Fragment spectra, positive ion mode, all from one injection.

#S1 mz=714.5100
575.502 = 86
574.491 = 58
573.487 = 100 C37H65O4+
421.234 = 12
304.270 = 4
239.241 = 7
184.074 = 7 C5H15NO4P+
181.125 = 5
161.135 = 4
149.134 = 4
137.134 = 4
135.117 = 9 C10H15+
133.101 = 6 C10H13+
131.087 = 4
123.118 = 9
121.101 = 16 C9H13+
119.086 = 6 C9H11+
109.101 = 22 C8H13+
107.087 = 11
105.070 = 6 C8H9+
97.102 = 8 C7H13+
95.086 = 45 C7H11+
93.070 = 18 C7H9+
91.055 = 7 C7H7+
85.102 = 15 C6H13+
83.087 = 16
81.070 = 36 C6H9+
79.055 = 12 C6H7+
ID: Composition C39H73NO8P+; not identified further. Class: Glycerophospholipids. Confidence 0.99. Retention 319 s.

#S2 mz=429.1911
279.122 = 1
149.060 = 4 C9H9O2+
147.065 = 11 C6H11O4+
135.081 = 8 C9H11O+
134.068 = 6
133.065 = 51 C9H9O+
129.055 = 6 C6H9O3+
123.081 = 1
120.089 = 11
119.086 = 100 C9H11+
115.076 = 1
111.044 = 6 C6H7O2+
107.086 = 5 C8H11+
105.070 = 4 C8H9+
99.045 = 1
93.070 = 2
91.055 = 3
91.039 = 1
85.029 = 5 C4H5O2+
83.050 = 4 C5H7O+
81.034 = 4 C5H5O+
ID: Composition C24H29O7+; not identified further. Confidence 0.94. Retention 266 s.

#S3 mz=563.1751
527.155 = 9 C27H27O11+ loss of 2 H2O
510.159 = 4
509.144 = 14 C27H25O10+ loss of 3 H2O
491.142 = 4
483.137 = 6
473.131 = 5 C20H25O13+ loss of C7H6
465.126 = 5
447.107 = 7
441.119 = 7 C23H21O9+
424.119 = 5
423.108 = 12
406.108 = 5
405.097 = 14
387.093 = 5 C16H19O11+
380.092 = 4
379.081 = 9
375.093 = 5 C15H19O11+
349.077 = 5 C13H17O11+
337.070 = 11
325.076 = 6 C11H17O11+
317.065 = 100 C16H13O7+
307.066 = 6 C11H15O10+
295.064 = 5
207.065 = 13 C11H11O4+
175.041 = 4
127.039 = 8 C6H7O3+
109.030 = 5
85.029 = 10 C4H5O2+
ID: Ion C27H31O13+, likely [M+H]+ of C27H30O13; structure open. Confidence 0.95. Retention 178 s.

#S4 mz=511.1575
511.156 = 100 C25H28NaO10+ (precursor)
467.267 = 2
375.093 = 3
351.221 = 2
331.085 = 2
305.103 = 6 C16H17O6+
287.093 = 6
268.799 = 2
266.114 = 10
265.107 = 54
247.060 = 2
208.071 = 6
207.065 = 54 C11H11O4+
190.060 = 2
189.057 = 3
161.061 = 3
150.029 = 11
149.023 = 100 C8H5O3+
93.071 = 2
81.071 = 2
ID: Ion C25H28NaO10+, likely [M+Na]+ of C25H28O10; structure open. Confidence 0.97. Retention 249 s.
Structure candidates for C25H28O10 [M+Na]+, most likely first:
- 25% CC(O)COC(=O)c1ccc(C(=O)OCC(C)OC(=O)c2ccc(C(=O)OCC(C)O)cc2)cc1
- 6% CC(O)COC(=O)c1ccccc1C(=O)OCC(C)OC(=O)c1ccccc1C(=O)OCC(C)O (in silico)
- 69% none of these

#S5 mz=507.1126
319.071 = 3
318.069 = 22
317.065 = 100 C16H13O7+
302.042 = 3
285.043 = 2
237.076 = 12 C12H13O5+
209.080 = 3
191.070 = 3
177.055 = 3
149.060 = 3
127.039 = 5 C6H7O3+
109.029 = 5 C6H5O2+
101.025 = 2
99.046 = 2
89.025 = 2
85.029 = 3
81.035 = 3
ID: Ion C23H23O13+, likely [M+H]+ of C23H22O13; structure open. Class: Flavonoids. Confidence 0.99. Retention 181 s.

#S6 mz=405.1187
405.118 = 55 C20H21O9+ (precursor)
389.181 = 1
333.087 = 2
332.085 = 21
331.081 = 100 C17H15O7+ loss of C3H6O2
317.062 = 2
316.056 = 9
315.050 = 15 C16H11O7+ loss of C4H10O2
287.055 = 1
270.052 = 6
202.107 = 3
155.070 = 1
143.094 = 1
135.117 = 1
123.117 = 4
95.086 = 1
81.070 = 2
ID: Ion C20H21O9+, likely [M+H]+ of C20H20O9; structure open. Class: Flavonoids. Confidence 0.91. Retention 206 s.

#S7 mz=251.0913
234.084 = 17
233.081 = 100 C13H13O4+ loss of H2O
216.074 = 5
215.070 = 27 C13H11O3+ loss of 2 H2O
205.050 = 7
203.070 = 6
202.110 = 2
201.055 = 4
190.094 = 9
189.091 = 54 C12H13O2+ loss of CH2O3
188.079 = 6
187.075 = 29 C12H11O2+ loss of CH2O2 + H2O
177.022 = 4
176.081 = 2
175.075 = 15 C11H11O2+ loss of C2H4O3
174.068 = 36 C11H10O2+•
173.060 = 4 C11H9O2+ loss of C2H6O3
161.098 = 3
158.072 = 4
157.065 = 8 C11H9O+ loss of C2H6O4
155.051 = 2
145.066 = 2
131.086 = 4 C10H11+
129.070 = 12 C10H9+
123.117 = 5
117.092 = 1
102.093 = 3
81.071 = 2
ID: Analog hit: Pyrenochaetic acid C 120095 | CCCC(=O)c1c(C)cc(C(=O)O)cc1OC | [M+H]+ | delta +13.9793 | +O -H2. Formula C13H14O5, [M+H]+. The link is tentative. Retention 149 s.

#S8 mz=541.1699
541.168 = 100 C26H30NaO11+ (precursor)
335.116 = 13
331.086 = 9
326.775 = 4
317.102 = 3 C17H17O6+
314.733 = 2
295.119 = 7
277.072 = 2
266.112 = 3
265.107 = 30 C14H17O5+
208.071 = 4
207.065 = 31 C11H11O4+
189.056 = 3 C11H9O3+
150.028 = 4
149.023 = 57 C8H5O3+
112.953 = 2
91.968 = 2
89.061 = 10
ID: Ion C26H30NaO11+, likely [M+Na]+ of C26H30O11; structure open. Confidence 0.96. Retention 237 s.

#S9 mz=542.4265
526.412 = 4
525.401 = 11 C27H57O9+ loss of NH3
447.355 = 3
372.235 = 1
371.229 = 6 C16H35O9+
327.206 = 2
287.263 = 4
283.266 = 2
283.178 = 3
243.232 = 6 C15H31O2+
221.141 = 4
199.209 = 3
178.118 = 1
177.112 = 19 C8H17O4+
155.181 = 3
145.172 = 4
134.091 = 4
133.086 = 59 C6H13O3+
117.091 = 8 C6H13O2+
107.072 = 3
100.112 = 7
99.118 = 3
97.102 = 3
90.064 = 4
89.060 = 100 C4H9O2+
87.045 = 7
85.102 = 20 C6H13+
83.087 = 2
ID: Composition C27H60NO9+; not identified further. Class: Organooxygen compounds. Confidence 1.00. Retention 325 s.

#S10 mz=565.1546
529.134 = 68 C26H25O12+ loss of 2 H2O
512.127 = 39
511.123 = 100 C26H23O11+ loss of 3 H2O
493.113 = 38 C26H21O10+ loss of H8O4
485.119 = 24
475.113 = 28
463.102 = 27 C25H19O9+
443.098 = 32 C22H19O10+
439.102 = 30 C23H19O9+
427.110 = 24 C15H23O14+
425.095 = 33 C15H21O14+
421.090 = 43
419.099 = 30 C20H19O10+
409.093 = 31
407.084 = 39 C15H19O13+
395.078 = 44
391.082 = 26
383.075 = 57
379.081 = 42
365.072 = 42 C13H17O12+
353.066 = 85 C19H13O7+
341.065 = 40 C18H13O7+
337.077 = 29 C12H17O11+
325.076 = 24
323.056 = 32 C18H11O6+
311.061 = 24 C10H15O11+
303.050 = 60 C15H11O7+
299.055 = 30 C16H11O6+
ID: Ion C26H29O14+, likely [M+H]+ of C26H28O14; structure open. Class: Flavonoids. Confidence 0.92. Retention 153 s.

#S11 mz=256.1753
251.064 = 5
240.156 = 11
239.149 = 89 C10H23O6+ loss of NH3
188.049 = 11
187.045 = 36
177.114 = 8
171.034 = 5
170.039 = 12
169.035 = 55
163.040 = 3
151.098 = 5
145.035 = 15
134.090 = 5
133.086 = 82 C6H13O3+
123.118 = 9
107.071 = 4 C4H11O3+
90.064 = 4
89.060 = 100 C4H9O2+
81.071 = 5 C6H9+
ID: Composition C10H26NO6+; not identified further. Another ion of the same compound would help confirm this. Confidence 0.97. Retention 62 s.

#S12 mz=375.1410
296.060 = 2
294.028 = 1
231.011 = 4
197.064 = 2
196.060 = 20 C9H10NO4+
195.048 = 2
194.045 = 4 C9H8NO4+
179.053 = 12
178.050 = 100 C9H8NO3+
169.026 = 2
167.053 = 1
166.050 = 5 C8H8NO3+
151.058 = 1
150.055 = 11 C8H8NO2+
147.044 = 4 C9H7O2+
127.039 = 1
97.029 = 2
85.029 = 3
ID: Composition C15H23N2O9+; not identified further. Confidence 0.99. Retention 120 s.

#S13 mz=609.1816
463.123 = 12 C22H23O11+
445.113 = 18 C22H21O10+
432.100 = 9
431.097 = 36 C21H19O10+
428.105 = 10
427.102 = 30
414.090 = 16
413.086 = 56 C21H17O9+
409.091 = 18
396.079 = 27
395.076 = 100
368.084 = 12
367.081 = 47 C20H15O7+
353.028 = 8
340.089 = 8
339.086 = 32 C19H15O6+
339.049 = 9
329.065 = 17 C17H13O7+
327.050 = 11
325.070 = 8
316.053 = 15
315.049 = 68
313.070 = 8
311.055 = 8
300.058 = 13
299.055 = 59
287.055 = 10
85.029 = 18
ID: Formula C28H32O15, ion [M+H]+. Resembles Diosmin (COc1ccc(-c2cc(=O)c3c(O)cc(OC4OC(COC5OC(C)C(O)C(O)C5O)C(O)C(O)C4O)cc3o2)cc1O) but not peak for peak; possibly an isomer. Belongs to Phenylpropanoids and polyketides / Flavonoids. Retention 183 s.

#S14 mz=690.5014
673.479 = 2
576.511 = 3
575.514 = 6
437.195 = 2
369.177 = 1
348.422 = 1
259.230 = 3
215.203 = 3
184.076 = 3
177.112 = 14 C8H17O4+
171.176 = 3
161.119 = 2
134.091 = 5
133.086 = 48 C6H13O3+
132.076 = 2
131.071 = 2
127.150 = 3
117.091 = 12 C6H13O2+
104.066 = 1
95.087 = 3
90.064 = 2
89.060 = 100 C4H9O2+
87.045 = 7
86.106 = 2
85.102 = 14 C6H13+
81.071 = 3
77.038 = 1
ID: Ion C33H72NO13+, likely [M+NH4]+ of C33H68O13; structure open. Class: Organooxygen compounds. Confidence 0.96. Retention 303 s.
Structure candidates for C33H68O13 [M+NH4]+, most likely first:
- 49% CCCCCCCCCOCCOCCOCCOCCOCCOCCOCCOCCOCCOCCOCCOCCO
- 51% none of these

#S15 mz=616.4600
600.437 = 2
599.435 = 5
447.348 = 3
273.242 = 5 C16H33O3+
229.216 = 9 C14H29O2+
221.157 = 2
221.141 = 2
201.115 = 3
185.190 = 5 C12H25O+
181.122 = 7 C11H17O2+
178.118 = 2
177.112 = 20 C8H17O4+
163.112 = 4
141.164 = 4
134.091 = 4
133.086 = 52 C6H13O3+
131.071 = 3
125.060 = 3
121.101 = 3
119.087 = 2
117.091 = 10 C6H13O2+
107.072 = 2
99.117 = 3
90.064 = 5
89.060 = 100 C4H9O2+
87.045 = 9 C4H7O2+
85.102 = 25 C6H13+
83.086 = 4 C6H11+
ID: Ion C30H66NO11+, likely [M+NH4]+ of C30H62O11; structure open. Class: Organooxygen compounds. Confidence 0.95. Retention 314 s.
Structure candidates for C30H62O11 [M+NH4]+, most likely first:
- 46% CCCCCCCCCCOCCOCCOCCOCCOCCOCCOCCOCCOCCOCCO
- 54% none of these

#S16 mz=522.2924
222.193 = 13
221.190 = 55 C15H25O+
209.084 = 9
204.186 = 15
203.179 = 68 C15H23+
161.132 = 18 C12H17+
153.127 = 12 C10H17O+
149.132 = 9 C11H17+
147.117 = 26 C11H15+
143.107 = 15 C8H15O2+
136.120 = 13
135.117 = 100 C10H15+
133.101 = 39 C10H13+
127.112 = 27 C8H15O+
127.039 = 13 C6H7O3+
123.117 = 26 C9H15+
121.101 = 8 C9H13+
120.091 = 7
119.086 = 69 C9H11+
109.101 = 34 C8H13+
107.086 = 32 C8H11+
105.070 = 28 C8H9+
105.019 = 20 C3H5O4+
95.086 = 22 C7H11+
93.070 = 15 C7H9+
85.029 = 13 C4H5O2+
81.070 = 47 C6H9+
79.056 = 6
ID: Ion C24H44NO11+, likely [M+NH4]+ of C24H40O11; structure open. Confidence 0.94. Retention 185 s.

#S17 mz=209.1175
209.119 = 48 C12H17O3+ (precursor)
191.106 = 40 C12H15O2+ loss of H2O
181.088 = 10
180.068 = 10
177.057 = 11
167.070 = 17 C9H11O3+ loss of C3H6
163.112 = 30 C11H15O+ loss of CH2O2
153.056 = 12
150.102 = 10
149.096 = 82 C10H13O+ loss of C2H4O2
149.062 = 37
147.118 = 8
145.101 = 35 C11H13+ loss of CH2O2 + H2O
133.103 = 10
132.089 = 16
131.086 = 100 C10H11+ loss of C2H6O3
121.102 = 19 C9H13+ loss of C3H4O3
121.065 = 44 C8H9O+ loss of C4H8O2
119.087 = 12
109.103 = 8
109.066 = 11
107.086 = 36 C8H11+
106.043 = 11
105.070 = 21 C8H9+
95.051 = 8
93.070 = 27 C7H9+
91.055 = 19 C7H7+
79.055 = 14
ID: Composition C12H17O3+; not identified further. Confidence 1.00. Retention 130 s.

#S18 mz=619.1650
432.102 = 15
431.097 = 57 C21H19O10+
414.090 = 27
413.086 = 100 C21H17O9+
396.079 = 12
395.076 = 42 C21H15O8+
370.064 = 18
369.060 = 73 C19H13O8+
367.081 = 29 C20H15O7+
351.050 = 10 C19H11O7+
341.064 = 14
339.092 = 15 C12H19O11+
330.075 = 11
329.065 = 50 C17H13O7+
325.076 = 13
323.060 = 22
315.050 = 11 C16H11O7+
313.071 = 15 C17H13O6+
311.054 = 12
300.058 = 15
299.055 = 70 C16H11O6+
287.054 = 30
193.086 = 15 C11H13O3+
161.060 = 31 C10H9O2+
129.055 = 43 C6H9O3+
111.046 = 13
85.029 = 12 C4H5O2+
83.050 = 16 C5H7O+
ID: Ion C29H31O15+, likely [M+H]+ of C29H30O15; structure open. Class: Flavonoids. Confidence 0.95. Retention 186 s.
Structure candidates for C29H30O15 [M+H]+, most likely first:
- 12% CC(=O)OC1C(O)C(C)OC(OC2C(=O)C(O)C(C)OC2c2c(O)cc3oc(-c4ccc(O)c(O)c4)cc(=O)c3c2O)C1O (in silico)
- 3% CC(=O)OC1C(C)OC(OC2C(=O)C(O)C(C)OC2c2c(O)cc3oc(-c4ccc(O)c(O)c4)cc(=O)c3c2O)C(O)C1O (in silico)
- 85% none of these

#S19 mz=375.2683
209.132 = 16 C16H17+
197.135 = 17
187.148 = 24 C14H19+
183.117 = 20 C14H15+
173.133 = 28 C13H17+
171.117 = 27 C13H15+
169.101 = 23 C13H13+
161.096 = 17 C11H13O+
159.117 = 46 C12H15+
157.101 = 60 C12H13+
147.117 = 32 C11H15+
145.101 = 83 C11H13+
143.086 = 34 C11H11+
135.117 = 24 C10H15+
133.101 = 54 C10H13+
131.086 = 49 C10H11+
121.101 = 100 C9H13+
121.065 = 21 C8H9O+
119.086 = 92 C9H11+
109.102 = 44 C8H13+
107.086 = 66 C8H11+
105.070 = 80 C8H9+
95.086 = 60 C7H11+
95.050 = 43 C6H7O+
93.070 = 79 C7H9+
91.055 = 25 C7H7+
81.070 = 57 C6H9+
79.055 = 22 C6H7+
ID: Ion formula probably C27H35O+. Confidence 0.74. Retention 334 s.

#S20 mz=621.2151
621.214 = 19 C28H38NaO14+ (precursor)
477.113 = 3
459.099 = 2
441.090 = 3
412.149 = 1
411.143 = 4 C21H24NaO7+
397.092 = 6
395.084 = 2
379.081 = 5
353.065 = 7 C17H14NaO7+
339.092 = 3
329.065 = 10 C17H13O7+
325.077 = 2
313.075 = 2
303.055 = 2
299.055 = 6 C16H11O6+
289.066 = 2
288.058 = 21
287.055 = 100 C15H11O6+
287.010 = 3
271.062 = 1
233.077 = 4
232.070 = 11 C11H13NaO4+•
203.055 = 3
201.039 = 3
177.057 = 2
127.041 = 2
85.030 = 3
ID: Ion C28H38NaO14+, likely [M+Na]+ of C28H38O14; structure open. Confidence 0.97. Retention 154 s.

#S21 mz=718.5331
701.516 = 2
578.522 = 3
577.509 = 9
576.507 = 20
575.514 = 2
447.348 = 2
421.238 = 3
287.263 = 4
243.236 = 6
221.139 = 2
184.073 = 15 C9H12O4+•
177.112 = 19 C8H17O4+
155.181 = 2
134.091 = 2
133.086 = 52 C6H13O3+
131.072 = 3
117.091 = 8 C6H13O2+
109.103 = 4
107.072 = 4
99.118 = 3
97.103 = 4
95.086 = 6 C7H11+
93.071 = 2
90.065 = 3
89.060 = 100 C4H9O2+
87.045 = 11 C4H7O2+
85.102 = 17 C6H13+
81.070 = 8 C6H9+
ID: Composition C35H76NO13+; not identified further. Class: Organooxygen compounds. Confidence 0.92. Retention 322 s.

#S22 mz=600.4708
584.445 = 3
583.442 = 5 C30H63O10+ loss of NH3
415.253 = 3
301.273 = 5
257.247 = 7 C16H33O2+
221.136 = 3
177.112 = 19 C8H17O4+
157.101 = 3
145.101 = 4
134.089 = 4
133.086 = 56 C6H13O3+
121.101 = 5
119.086 = 4
117.091 = 8 C6H13O2+
111.117 = 3 C8H15+
109.101 = 3
107.086 = 4
107.071 = 3 C4H11O3+
105.070 = 3
97.102 = 5 C7H13+
95.086 = 3
93.070 = 4
90.063 = 4
89.060 = 100 C4H9O2+
87.045 = 6 C4H7O2+
85.102 = 16 C6H13+
83.086 = 3 C6H11+
81.070 = 3
ID: [M+NH4]+ of C30H62O10. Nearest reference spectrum Polidocanol, CCCCCCCCCCCCOCCOCCOCCOCCOCCOCCOCCOCCOCCO; the fit is partial, so an isomer is as likely. Branching and double-bond position are not determined by this spectrum. Compound class: Organic oxygen compounds / Organooxygen compounds. Retention 332 s.

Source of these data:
Organism or sample type: Zea mays
Instrument: Q-Exactive
Study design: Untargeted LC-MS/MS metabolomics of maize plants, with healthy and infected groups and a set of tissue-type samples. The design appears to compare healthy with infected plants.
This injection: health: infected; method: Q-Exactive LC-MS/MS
Dataset: 3D-Maize I
